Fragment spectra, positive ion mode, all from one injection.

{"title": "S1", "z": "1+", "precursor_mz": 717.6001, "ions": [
  {"mz": 57.070, "intensity": 72, "label": "C4H9+"},
  {"mz": 67.055, "intensity": 18, "label": "C5H7+"},
  {"mz": 69.070, "intensity": 17, "label": "C5H9+"},
  {"mz": 71.049, "intensity": 46, "label": "C4H7O+"},
  {"mz": 71.086, "intensity": 72, "label": "C5H11+"},
  {"mz": 81.070, "intensity": 38, "label": "C6H9+"},
  {"mz": 83.086, "intensity": 25, "label": "C6H11+"},
  {"mz": 85.101, "intensity": 47, "label": "C6H13+"},
  {"mz": 95.085, "intensity": 54, "label": "C7H11+"},
  {"mz": 97.101, "intensity": 23, "label": "C7H13+"},
  {"mz": 109.101, "intensity": 31, "label": "C8H13+"},
  {"mz": 411.347, "intensity": 54, "label": "C25H47O4+"},
  {"mz": 433.329, "intensity": 42, "label": "C25H46NaO4+"},
  {"mz": 717.601, "intensity": 100, "label": "C43H82NaO6+ (precursor)"}
]}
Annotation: Likely formula C43H82O6 ([M+Na]+, ion C43H82NaO6+). Class: Glycerolipids. Observed at 9.8 min.

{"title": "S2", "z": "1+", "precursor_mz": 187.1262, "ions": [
  {"mz": 55.935, "intensity": 3},
  {"mz": 62.977, "intensity": 4},
  {"mz": 83.086, "intensity": 23, "label": "C6H11+"},
  {"mz": 88.022, "intensity": 100, "label": "C3H6NS+"},
  {"mz": 105.935, "intensity": 4},
  {"mz": 187.127, "intensity": 48, "label": "C9H19N2S+ (precursor)"}
]}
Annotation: Likely formula C9H18N2S ([M+H]+, ion C9H19N2S+). Observed at 3.9 min.
Ranked candidates for C9H18N2S [M+H]+: CSCC(N)=NC1CCCCC1 (in silico), p=0.05; 3-butyl-2,3,6,7-tetrahydro-1,4-thiazepin-5-amine, CCCCC1CSCCC(N)=N1, p=0.05; 3-(2-methylpropyl)-2,3,6,7-tetrahydro-1,4-thiazepin-5-amine, CC(C)CC1CSCCC(N)=N1, p=0.04; none of these, p=0.86

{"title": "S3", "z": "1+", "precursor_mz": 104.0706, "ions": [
  {"mz": 58.066, "intensity": 100, "label": "C3H8N+"},
  {"mz": 59.061, "intensity": 3},
  {"mz": 60.081, "intensity": 4, "label": "C3H10N+"},
  {"mz": 61.040, "intensity": 3},
  {"mz": 62.929, "intensity": 3},
  {"mz": 64.019, "intensity": 3},
  {"mz": 67.074, "intensity": 3},
  {"mz": 72.924, "intensity": 3},
  {"mz": 79.055, "intensity": 3},
  {"mz": 87.055, "intensity": 3},
  {"mz": 104.071, "intensity": 19, "label": "C4H10NO2+ (precursor)"}
]}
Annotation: Likely formula C4H9NO2 ([M+H]+, ion C4H10NO2+). Class: Carboxylic acids and derivatives. Observed at 8.6 min.
Ranked candidates for C4H9NO2 [M+H]+: Dimethylglycine, CN(C)CC(=O)O, p=0.30; N-Ethylglycine, CCNCC(=O)O, p=0.08; 3-amino-1-hydroxybutan-2-one, CC(N)C(=O)CO, p=0.06; none of these, p=0.56

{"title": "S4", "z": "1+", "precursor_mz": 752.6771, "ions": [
  {"mz": 57.070, "intensity": 61, "label": "C4H9+"},
  {"mz": 67.055, "intensity": 27, "label": "C5H7+"},
  {"mz": 69.070, "intensity": 45, "label": "C5H9+"},
  {"mz": 71.086, "intensity": 47, "label": "C5H11+"},
  {"mz": 81.070, "intensity": 77, "label": "C6H9+"},
  {"mz": 83.085, "intensity": 41, "label": "C6H11+"},
  {"mz": 85.101, "intensity": 35, "label": "C6H13+"},
  {"mz": 95.085, "intensity": 83, "label": "C7H11+"},
  {"mz": 97.101, "intensity": 35, "label": "C7H13+"},
  {"mz": 109.101, "intensity": 38, "label": "C8H13+"},
  {"mz": 155.142, "intensity": 22, "label": "C10H19O+"},
  {"mz": 453.394, "intensity": 100, "label": "C28H53O4+"},
  {"mz": 493.424, "intensity": 63, "label": "C31H57O4+"},
  {"mz": 563.502, "intensity": 31, "label": "C36H67O4+"}
]}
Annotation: [M+NH4]+ of TG 43:1, C46H86O6 (rule-based lipid annotation). Observed at 9.8 min.

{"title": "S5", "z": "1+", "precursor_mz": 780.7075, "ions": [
  {"mz": 57.070, "intensity": 71, "label": "C4H9+"},
  {"mz": 67.055, "intensity": 33, "label": "C5H7+"},
  {"mz": 69.070, "intensity": 36, "label": "C5H9+"},
  {"mz": 71.086, "intensity": 65, "label": "C5H11+"},
  {"mz": 81.070, "intensity": 59, "label": "C6H9+"},
  {"mz": 83.086, "intensity": 42, "label": "C6H11+"},
  {"mz": 85.101, "intensity": 50, "label": "C6H13+"},
  {"mz": 95.085, "intensity": 100, "label": "C7H11+"},
  {"mz": 97.101, "intensity": 30, "label": "C7H13+"},
  {"mz": 109.101, "intensity": 53, "label": "C8H13+"},
  {"mz": 123.117, "intensity": 16, "label": "C9H15+"},
  {"mz": 481.424, "intensity": 43, "label": "C30H57O4+"},
  {"mz": 507.441, "intensity": 28, "label": "C32H59O4+"},
  {"mz": 521.456, "intensity": 22, "label": "C33H61O4+"}
]}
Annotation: Level 3: TG 45:1 | C48H90O6 | [M+NH4]+. Observed at 9.9 min.

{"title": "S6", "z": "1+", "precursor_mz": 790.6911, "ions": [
  {"mz": 57.070, "intensity": 58, "label": "C4H9+"},
  {"mz": 67.054, "intensity": 41, "label": "C5H7+"},
  {"mz": 69.070, "intensity": 26, "label": "C5H9+"},
  {"mz": 71.086, "intensity": 53, "label": "C5H11+"},
  {"mz": 81.070, "intensity": 77, "label": "C6H9+"},
  {"mz": 83.086, "intensity": 33, "label": "C6H11+"},
  {"mz": 85.101, "intensity": 38, "label": "C6H13+"},
  {"mz": 93.070, "intensity": 33, "label": "C7H9+"},
  {"mz": 95.085, "intensity": 100, "label": "C7H11+"},
  {"mz": 97.101, "intensity": 24, "label": "C7H13+"},
  {"mz": 109.101, "intensity": 51, "label": "C8H13+"},
  {"mz": 121.101, "intensity": 24, "label": "C9H13+"},
  {"mz": 135.116, "intensity": 24, "label": "C10H15+"},
  {"mz": 495.440, "intensity": 60, "label": "C31H59O4+"}
]}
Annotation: Lipid: TG 46:3 (C49H88O6, [M+NH4]+). Observed at 9.6 min.

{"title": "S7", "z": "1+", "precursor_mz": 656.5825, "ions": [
  {"mz": 57.070, "intensity": 43, "label": "C4H9+"},
  {"mz": 67.055, "intensity": 13, "label": "C5H7+"},
  {"mz": 71.049, "intensity": 9, "label": "C4H7O+"},
  {"mz": 71.086, "intensity": 54, "label": "C5H11+"},
  {"mz": 81.070, "intensity": 23, "label": "C6H9+"},
  {"mz": 83.086, "intensity": 15, "label": "C6H11+"},
  {"mz": 85.101, "intensity": 29, "label": "C6H13+"},
  {"mz": 95.085, "intensity": 31, "label": "C7H11+"},
  {"mz": 99.080, "intensity": 30, "label": "C6H11O+"},
  {"mz": 109.101, "intensity": 22, "label": "C8H13+"},
  {"mz": 355.285, "intensity": 21, "label": "C21H39O4+"},
  {"mz": 383.316, "intensity": 100, "label": "C23H43O4+"},
  {"mz": 411.344, "intensity": 42, "label": "C25H47O4+"},
  {"mz": 523.473, "intensity": 31, "label": "C33H63O4+"}
]}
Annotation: [M+NH4]+ of TG 36:0, C39H74O6 (rule-based lipid annotation). Observed at 10.2 min.

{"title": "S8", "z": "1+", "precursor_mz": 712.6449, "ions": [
  {"mz": 57.070, "intensity": 28, "label": "C4H9+"},
  {"mz": 71.049, "intensity": 28, "label": "C4H7O+"},
  {"mz": 71.086, "intensity": 29, "label": "C5H11+"},
  {"mz": 81.070, "intensity": 18, "label": "C6H9+"},
  {"mz": 83.086, "intensity": 11, "label": "C6H11+"},
  {"mz": 85.101, "intensity": 21, "label": "C6H13+"},
  {"mz": 95.085, "intensity": 22, "label": "C7H11+"},
  {"mz": 97.101, "intensity": 11, "label": "C7H13+"},
  {"mz": 109.101, "intensity": 15, "label": "C8H13+"},
  {"mz": 123.117, "intensity": 7, "label": "C9H15+"},
  {"mz": 411.347, "intensity": 100, "label": "C25H47O4+"},
  {"mz": 412.350, "intensity": 13},
  {"mz": 439.378, "intensity": 12, "label": "C27H51O4+"},
  {"mz": 607.565, "intensity": 12, "label": "C39H75O4+"}
]}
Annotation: Likely formula C43H82O6 ([M+NH4]+, ion C43H86NO6+). Class: Glycerolipids. Observed at 9.7 min.

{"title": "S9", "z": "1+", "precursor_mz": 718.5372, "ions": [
  {"mz": 57.070, "intensity": 58, "label": "C4H9+"},
  {"mz": 67.054, "intensity": 28, "label": "C5H7+"},
  {"mz": 69.070, "intensity": 37, "label": "C5H9+"},
  {"mz": 71.086, "intensity": 48, "label": "C5H11+"},
  {"mz": 81.070, "intensity": 55, "label": "C6H9+"},
  {"mz": 83.086, "intensity": 41, "label": "C6H11+"},
  {"mz": 85.101, "intensity": 18, "label": "C6H13+"},
  {"mz": 95.085, "intensity": 72, "label": "C7H11+"},
  {"mz": 97.101, "intensity": 33, "label": "C7H13+"},
  {"mz": 109.101, "intensity": 27, "label": "C8H13+"},
  {"mz": 121.101, "intensity": 23, "label": "C9H13+"},
  {"mz": 184.073, "intensity": 47, "label": "C5H15NO4P+"},
  {"mz": 577.518, "intensity": 100, "label": "C37H69O4+"},
  {"mz": 578.521, "intensity": 24}
]}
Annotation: Composition C39H77NO8P+; not identified further. Class: Glycerophospholipids. Observed at 9.2 min.

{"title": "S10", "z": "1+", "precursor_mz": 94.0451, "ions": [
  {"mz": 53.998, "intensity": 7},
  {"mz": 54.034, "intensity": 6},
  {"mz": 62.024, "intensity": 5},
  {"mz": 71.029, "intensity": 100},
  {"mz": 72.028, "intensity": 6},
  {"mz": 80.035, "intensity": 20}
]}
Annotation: No annotation. Observed at 7.2 min.

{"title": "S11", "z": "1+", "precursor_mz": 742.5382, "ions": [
  {"mz": 55.055, "intensity": 27, "label": "C4H7+"},
  {"mz": 67.055, "intensity": 84, "label": "C5H7+"},
  {"mz": 69.070, "intensity": 51, "label": "C5H9+"},
  {"mz": 81.070, "intensity": 100, "label": "C6H9+"},
  {"mz": 83.086, "intensity": 42, "label": "C6H11+"},
  {"mz": 93.070, "intensity": 29, "label": "C7H9+"},
  {"mz": 95.085, "intensity": 84, "label": "C7H11+"},
  {"mz": 97.101, "intensity": 31, "label": "C7H13+"},
  {"mz": 107.086, "intensity": 26, "label": "C8H11+"},
  {"mz": 109.101, "intensity": 50, "label": "C8H13+"},
  {"mz": 121.101, "intensity": 37, "label": "C9H13+"},
  {"mz": 135.117, "intensity": 28, "label": "C10H15+"},
  {"mz": 601.517, "intensity": 86, "label": "C39H69O4+"},
  {"mz": 602.528, "intensity": 24, "label": "C35H73NO4P+"}
]}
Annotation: Lipid: PE 36:3 (C41H76NO8P, [M+H]+). Observed at 8.5 min.

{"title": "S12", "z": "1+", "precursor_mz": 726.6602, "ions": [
  {"mz": 57.070, "intensity": 100, "label": "C4H9+"},
  {"mz": 67.055, "intensity": 22, "label": "C5H7+"},
  {"mz": 69.070, "intensity": 22, "label": "C5H9+"},
  {"mz": 71.086, "intensity": 64, "label": "C5H11+"},
  {"mz": 81.070, "intensity": 50, "label": "C6H9+"},
  {"mz": 83.086, "intensity": 34, "label": "C6H11+"},
  {"mz": 85.101, "intensity": 47, "label": "C6H13+"},
  {"mz": 95.086, "intensity": 81, "label": "C7H11+"},
  {"mz": 97.101, "intensity": 24, "label": "C7H13+"},
  {"mz": 109.101, "intensity": 38, "label": "C8H13+"},
  {"mz": 439.378, "intensity": 46, "label": "C27H51O4+"},
  {"mz": 453.393, "intensity": 63, "label": "C28H53O4+"},
  {"mz": 467.409, "intensity": 41, "label": "C29H55O4+"},
  {"mz": 537.489, "intensity": 29, "label": "C34H65O4+"}
]}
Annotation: Level 3: TG 41:0 | C44H84O6 | [M+NH4]+. Observed at 9.9 min.

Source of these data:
Instrument: Q Exactive
Run type: blank
Method: C18 RP-UHPLC positive, Q Exactive
Title: cheese cultures - Jan 2018
Accession: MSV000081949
